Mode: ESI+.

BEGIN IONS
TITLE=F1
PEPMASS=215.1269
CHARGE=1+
215.126 2 C11H19O4+ precursor
201.111 35 C10H17O4+ (CH2 lost)
197.116 9 C11H17O3+ (H2O lost)
183.101 8 C10H15O3+ (CH4O lost)
165.090 55 C10H13O2+ (CH6O2 lost)
155.106 4
155.085 1
147.080 21 C10H11O+ (CH8O3 lost)
137.095 88 C9H13O+ (C2H6O3 lost)
129.070 1
123.080 4
119.085 100 C9H11+ (C2H8O4 lost)
109.101 10 C8H13+
101.023 8 C4H5O3+
95.085 14 C7H11+
93.069 6 C7H9+
91.054 12 C7H7+
END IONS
The ion is C11H19O4+. Confidence 1.00. Elutes at 6.8 min.

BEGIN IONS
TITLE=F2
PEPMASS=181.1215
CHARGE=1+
181.122 100 C11H17O2+ precursor
163.111 19 C11H15O+ (H2O lost)
153.127 1 C10H17O+ (CO lost)
145.100 6 C11H13+ (2 H2O lost)
139.075 4 C8H11O2+ (C3H6 lost)
137.132 1 C10H17+ (CO2 lost)
135.116 19 C10H15+ (CH2O2 lost)
135.080 1
129.978 1
125.059 2 C7H9O2+ (C4H8 lost)
123.080 2 C8H11O+ (C3H6O lost)
121.101 7 C9H13+ (C2H4O2 lost)
121.064 2
119.085 1 C9H11+ (C2H6O2 lost)
116.972 2
111.968 2
107.085 9 C8H11+ (C3H6O2 lost)
95.085 5 C7H11+ (C4H6O2 lost)
93.069 4 C7H9+ (C4H8O2 lost)
81.070 2 C6H9+
79.054 2
END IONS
Dihydroactinidiolide, C11H16O2, [M+H]+, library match (level 2). SMILES CC1(C)CCCC2(C)OC(=O)C=C12 A positional isomer or stereoisomer could give the same spectrum. Class: Benzofurans. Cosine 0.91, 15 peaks. Elutes at 7.8 min.

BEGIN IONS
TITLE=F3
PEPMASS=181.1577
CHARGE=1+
181.158 90 C12H21O+ precursor
164.060 4
163.147 100 C12H19+ (H2O lost)
157.973 6
149.095 8
139.963 4
135.116 13 C10H15+ (C2H6O lost)
135.081 3
129.978 6
125.095 7 C8H13O+ (C4H8 lost)
123.116 15 C9H15+ (C3H6O lost)
123.080 17 C8H11O+ (C4H10 lost)
121.101 42 C9H13+ (C3H8O lost)
121.028 6
116.971 8
116.002 5
111.968 20
111.080 14 C7H11O+ (C5H10 lost)
109.101 18 C8H13+ (C4H8O lost)
107.085 56 C8H11+ (C4H10O lost)
97.101 39 C7H13+ (C5H8O lost)
97.064 7 C6H9O+ (C6H12 lost)
95.085 32 C7H11+ (C5H10O lost)
93.069 38 C7H9+ (C5H12O lost)
83.085 38 C6H11+ (C6H10O lost)
81.070 39 C6H9+
79.054 15 C6H7+
END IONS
The ion is C12H21O+. Confidence 1.00. Elutes at 6.8 min.

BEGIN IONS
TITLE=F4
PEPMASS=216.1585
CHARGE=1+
199.132 2
198.184 6
198.148 100 C11H20NO2+ (H2O lost)
184.031 1
181.122 1
180.137 8 C11H18NO+ (2 H2O lost)
170.153 7 C10H20NO+ (CH2O2 lost)
163.111 4 C11H15O+ (2 H2O + NH3 lost)
153.127 14 C10H17O+ (CH5NO2 lost)
152.143 21 C10H18N+ (CH2O2 + H2O lost)
145.100 2
135.116 23 C10H15+ (CH7NO3 lost)
121.101 2
114.091 1
111.116 3
111.080 2
107.085 5 C8H11+
100.075 4
97.064 5 C6H9O+
95.085 3
93.069 4
92.950 1
81.070 4
79.054 1
END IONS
Ion C11H22NO3+, likely [M+H]+ of C11H21NO3; structure open. Confidence 1.00. Elutes at 5.8 min.
Ranked candidates for C11H21NO3 [M+H]+: 11-amino-11-oxoundecanoic acid, NC(=O)CCCCCCCCCC(=O)O (in silico) (0.19); 11-amino-2-oxoundecanoic acid, NCCCCCCCCCC(=O)C(=O)O (0.03); something else (0.78)

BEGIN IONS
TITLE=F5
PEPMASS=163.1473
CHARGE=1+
163.147 100 C12H19+ precursor
140.029 15
139.982 8
135.116 13 C10H15+ (C2H4 lost)
135.079 2
121.101 39 C9H13+ (C3H6 lost)
107.085 63 C8H11+ (C4H8 lost)
104.893 2
95.085 25 C7H11+ (C5H8 lost)
93.070 32 C7H9+ (C5H10 lost)
91.054 2
83.904 1
83.085 8 C6H11+ (C6H8 lost)
81.070 28 C6H9+ (C6H10 lost)
79.054 15 C6H7+ (C6H12 lost)
END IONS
The ion is C12H19+. Confidence 1.00. Co-elutes with F3, which gives this ion as a fragment: possibly formed in the source. Elutes at 6.7 min.

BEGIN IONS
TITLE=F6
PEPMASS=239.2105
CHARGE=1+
239.211 100 C14H27N2O+ precursor
207.100 1
179.068 1
165.053 1
161.057 1
159.005 1
157.133 16 C8H17N2O+ (C6H10 lost)
123.080 5 C8H11O+
121.100 1 C9H13+
116.847 1
101.059 1
83.085 1 C6H11+
75.055 10 C2H7N2O+
END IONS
Ion C14H27N2O+, likely [M+H]+ of C14H26N2O; structure open. Confidence 0.93. Elutes at 7.1 min.

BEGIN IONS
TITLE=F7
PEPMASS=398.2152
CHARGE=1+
398.215 20 C20H32NO7+ precursor
381.190 22 C20H29O7+ (NH3 lost)
363.180 38
345.168 7 C20H25O5+ (2 H2O + NH3 lost)
335.183 74 C19H27O5+ (CH5NO2 lost)
335.146 9
321.168 7 C18H25O5+ (C2H7NO2 lost)
317.173 51 C19H25O4+ (CH7NO3 lost)
304.921 7
303.157 10 C18H23O4+ (C2H9NO3 lost)
299.163 27 C19H23O3+ (CH9NO4 lost)
289.179 91 C18H25O3+
281.151 8 C19H21O2+
271.168 100 C18H23O2+
261.148 36 C16H21O3+
255.173 36 C18H23O+
253.158 8 C18H21O+
245.152 41 C16H21O2+
243.173 31 C17H23O+
243.138 39
241.122 7
227.179 7
227.141 8
225.163 22 C17H21+
215.178 11 C16H23+
215.142 9 C15H19O+
215.105 7
211.146 6 C16H19+
200.182 21
199.180 22
199.147 20 C15H19+
197.131 29 C15H17+
187.148 9 C14H19+
187.110 7 C13H15O+
183.116 7 C14H15+
169.101 6 C13H13+
END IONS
Ion C20H32NO7+, likely [M+NH4]+ of C20H28O7; structure open. Confidence 0.99. Elutes at 7.4 min.

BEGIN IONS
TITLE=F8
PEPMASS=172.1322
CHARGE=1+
172.133 3 C9H18NO2+ precursor
155.106 14 C9H15O2+ (NH3 lost)
148.976 2
137.095 7 C9H13O+ (H2O + NH3 lost)
127.111 1
119.085 9 C9H11+ (2 H2O + NH3 lost)
111.080 5 C7H11O+ (C2H7NO lost)
109.101 100 C8H13+ (CH5NO2 lost)
95.085 6 C7H11+ (C2H7NO2 lost)
93.069 2
91.054 3
88.039 2
85.064 2
83.085 5 C6H11+ (C3H7NO2 lost)
81.070 5 C6H9+ (C3H9NO2 lost)
END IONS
Ion C9H18NO2+, likely [M+NH4]+ of C9H14O2; structure open. Confidence 0.83. Elutes at 5.8 min.

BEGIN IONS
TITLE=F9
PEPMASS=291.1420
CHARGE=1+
273.111 2
270.991 1
245.116 2
231.136 1
231.101 5
231.064 2
217.084 3
213.125 2
213.090 3
205.106 3
195.771 1
191.090 2
190.168 1
189.090 2
187.096 2
173.080 8 C8H13O4+
161.095 2
159.081 2
157.101 2
155.070 19 C8H11O3+
119.070 70 C5H11O3+
105.054 3
101.059 100 C5H9O2+
87.044 78 C4H7O2+
84.920 1
END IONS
Ion C13H23O7+, likely [M+H]+ of C13H22O7; structure open. Confidence 0.99. Elutes at 6.2 min.
Ranked candidates for C13H22O7 [M+H]+: COC(=O)CC(C)OC(=O)CC(C)OC(=O)CC(C)O (0.34); something else (0.66)

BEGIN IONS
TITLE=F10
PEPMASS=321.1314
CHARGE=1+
306.134 12
303.153 13
303.121 20 C17H19O5+ (H2O lost)
303.088 4
291.112 16
289.107 4
288.998 3
285.111 3
279.150 11
277.133 23
275.126 51 C16H19O4+ (CH2O2 lost)
263.117 16
261.111 5 C15H17O4+ (C2H4O2 lost)
257.116 29 C16H17O3+ (CH2O2 + H2O lost)
243.101 3
239.106 3
233.116 5 C14H17O3+ (C3H4O3 lost)
231.101 3
229.121 15 C15H17O2+ (C2H4O4 lost)
225.089 3
219.101 3
215.106 100 C14H15O2+
214.097 27 C14H14O2+•
213.091 3
201.090 3
189.127 9 C13H17O+
187.111 32 C13H15O+
186.104 12 C13H14O+•
173.095 14 C12H13O+
171.116 8 C13H15+
171.080 8 C12H11O+
169.100 3
163.075 3
157.102 3
145.101 11 C11H13+
143.085 3
END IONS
Ion C17H21O6+, likely [M+H]+ of C17H20O6; structure open. Confidence 0.92. Elutes at 6.0 min.
Ranked candidates for C17H20O6 [M+H]+: Oidiolactone A, COC1OC(=O)C=C2C3(C)CCCC4(C)C(=O)OC(C43)C3OC213 (0.33); Oidiolactone I, COC(=O)C=C1C2(C)CCCC3(C)C(=O)OC(C32)C2OC12C=O (0.16); CC1(C)CC2(O)C(=O)OC3OC45CCCC46C(CC1C326)OC5=O (0.08); O=C1OC23C(=CC14CCC1(OCCO1)C41CCC2O1)CCC3O (0.05); something else (0.38)

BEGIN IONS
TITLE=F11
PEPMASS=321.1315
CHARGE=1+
321.131 14 C17H21O6+ precursor
303.158 2
289.105 49 C16H17O5+ (CH4O lost)
275.162 1
243.100 1
217.049 100 C12H9O4+
201.090 1
189.053 1
174.127 13
END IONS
Ion C17H21O6+, likely [M+H]+ of C17H20O6; structure open. Confidence 0.94. Elutes at 7.6 min.

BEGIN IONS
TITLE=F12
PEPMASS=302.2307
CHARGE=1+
302.231 17 C16H32NO4+ precursor
285.205 34 C16H29O4+ (NH3 lost)
270.086 8
253.142 5
229.178 5
228.195 100 C13H26NO2+ (C3H6O2 lost)
212.200 18 C13H26NO+ (C3H6O3 lost)
211.169 19 C13H23O2+ (C3H9NO2 lost)
210.184 68 C13H24NO+ (C3H8O3 lost)
210.068 7
209.257 4
197.080 4
195.172 4
193.158 47 C13H21O+
181.931 4
177.163 6 C13H21+
175.147 76 C13H19+
151.147 6 C11H19+
147.116 9 C11H15+
137.095 5 C9H13O+
135.117 7 C10H15+
133.100 10 C10H13+
123.116 8 C9H15+
123.080 5 C8H11O+
121.100 5 C9H13+
119.085 7 C9H11+
111.116 5 C8H15+
111.080 7 C7H11O+
109.101 39 C8H13+
107.085 7 C8H11+
97.101 20 C7H13+
97.065 4 C6H9O+
95.085 57 C7H11+
93.069 7 C7H9+
83.085 25 C6H11+
81.070 24 C6H9+
END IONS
The ion is C16H32NO4+. Confidence 0.93. Elutes at 7.4 min.

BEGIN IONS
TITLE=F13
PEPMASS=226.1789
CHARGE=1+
226.179 19 C13H24NO2+ precursor
209.153 30 C13H21O2+ (NH3 lost)
208.168 5 C13H22NO+ (H2O lost)
191.142 22 C13H19O+ (H2O + NH3 lost)
180.017 5
173.132 89 C13H17+ (2 H2O + NH3 lost)
163.148 30 C12H19+ (CH5NO2 lost)
162.007 43
161.969 4
149.132 23 C11H17+ (C2H7NO2 lost)
147.116 18 C11H15+ (C2H9NO2 lost)
145.101 10 C11H13+ (C2H11NO2 lost)
143.996 17
135.116 10 C10H15+ (C3H9NO2 lost)
135.080 4
133.101 4
131.085 46 C10H11+ (C3H13NO2 lost)
121.101 26 C9H13+
119.085 5 C9H11+
117.069 9 C9H9+
111.080 9 C7H11O+
109.101 12 C8H13+
109.064 6 C7H9O+
107.085 50 C8H11+
105.069 10 C8H9+
102.970 4
97.101 7 C7H13+
97.065 10 C6H9O+
95.085 88 C7H11+
93.070 35 C7H9+
91.054 15 C7H7+
85.064 4
84.959 27
83.085 15 C6H11+
81.070 100 C6H9+
79.054 20 C6H7+
END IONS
The ion is C13H24NO2+. Confidence 0.94. Elutes at 7.7 min.

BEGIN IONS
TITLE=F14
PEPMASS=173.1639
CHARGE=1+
173.164 84 C9H21N2O+ precursor
156.138 15 C9H18NO+ (NH3 lost)
150.014 10
132.003 2
130.158 100 C8H20N+ (HNCO lost)
122.019 5
117.102 18 C5H13N2O+ (C4H8 lost)
100.075 4
END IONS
Ion C9H21N2O+, likely [M+H]+ of C9H20N2O; structure open. Likely class: Organic carbonic acids and derivatives. Confidence 0.99. Elutes at 7.1 min.
Ranked candidates for C9H20N2O [M+H]+: 1,1-dibutylurea, CCCCN(CCCC)C(N)=O (0.46); something else (0.54)

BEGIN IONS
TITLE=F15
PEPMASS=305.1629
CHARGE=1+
305.163 100 C20H21N2O+ precursor
290.140 10 C19H18N2O+•
289.132 1 C19H17N2O+ (CH4 lost)
288.136 1
275.116 11 C18H15N2O+ (C2H6 lost)
263.115 1
END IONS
Ion C20H21N2O+, likely [M+H]+ of C20H20N2O; structure open. Confidence 0.77. Elutes at 7.4 min.
Ranked candidates for C20H20N2O [M+H]+: Cc1coc2c3ccc4c(c3c3[nH]cnc3c12)CCCC4(C)C (0.12); something else (0.88)

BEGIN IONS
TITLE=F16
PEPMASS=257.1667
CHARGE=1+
257.167 100 C13H25N2OS+ precursor
175.089 24 C7H15N2OS+ (C6H10 lost)
93.011 18
83.085 3 C6H11+
END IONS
Ion C13H25N2OS+, likely [M+H]+ of C13H24N2OS; structure open. Confidence 0.98. Elutes at 7.0 min.

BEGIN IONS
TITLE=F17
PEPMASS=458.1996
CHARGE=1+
441.175 13 C21H29O10+ (NH3 lost)
423.163 8 C21H27O9+ (H2O + NH3 lost)
409.148 38 C20H25O9+ (CH7NO lost)
405.151 15 C21H25O8+ (2 H2O + NH3 lost)
391.136 100 C20H23O8+ (CH9NO2 lost)
377.155 14
373.128 14
363.142 56 C19H23O7+ (C2H9NO3 lost)
359.148 8 C20H23O6+ (CH9NO4 lost)
345.131 85 C19H21O6+
331.153 7 C19H23O5+
329.907 8
327.120 34
317.135 59
303.122 11
301.142 8 C18H21O4+
299.126 38 C18H19O4+
273.148 9 C17H21O3+
271.132 30
269.070 6
259.095 8
253.120 11
243.136 26
236.164 7 C14H22NO2+
227.107 8
185.095 7 C13H13O+
167.070 8 C9H11O3+
149.058 8 C9H9O2+
123.080 6 C8H11O+
109.064 9 C7H9O+
90.043 6
75.006 5
END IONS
Ion C21H32NO10+, likely [M+NH4]+ of C21H28O10; structure open. Confidence 0.98. Elutes at 5.8 min.

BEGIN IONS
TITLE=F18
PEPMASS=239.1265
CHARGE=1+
179.106 1
179.070 2
163.075 84 C10H11O2+ (C3H8O2 lost)
157.133 2
117.090 3
105.033 100 C7H5O+
95.048 1
91.054 1
89.059 1
75.055 1
END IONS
Ion C13H19O4+, likely [M+H]+ of C13H18O4; structure open. Likely class: Benzene and substituted derivatives. Confidence 0.98. Elutes at 7.5 min.

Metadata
Source given for the study: environmental samples
MS platform: Q Exactive
Preparation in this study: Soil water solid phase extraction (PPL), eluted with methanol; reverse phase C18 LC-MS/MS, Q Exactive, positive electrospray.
This injection: setting: Amazon rain-forest soil; material: soil dissolved organic matter; extract: solid phase extraction (PPL), methanol; method: C18 reverse phase, positive mode, Q Exactive
Study: Soil DOM
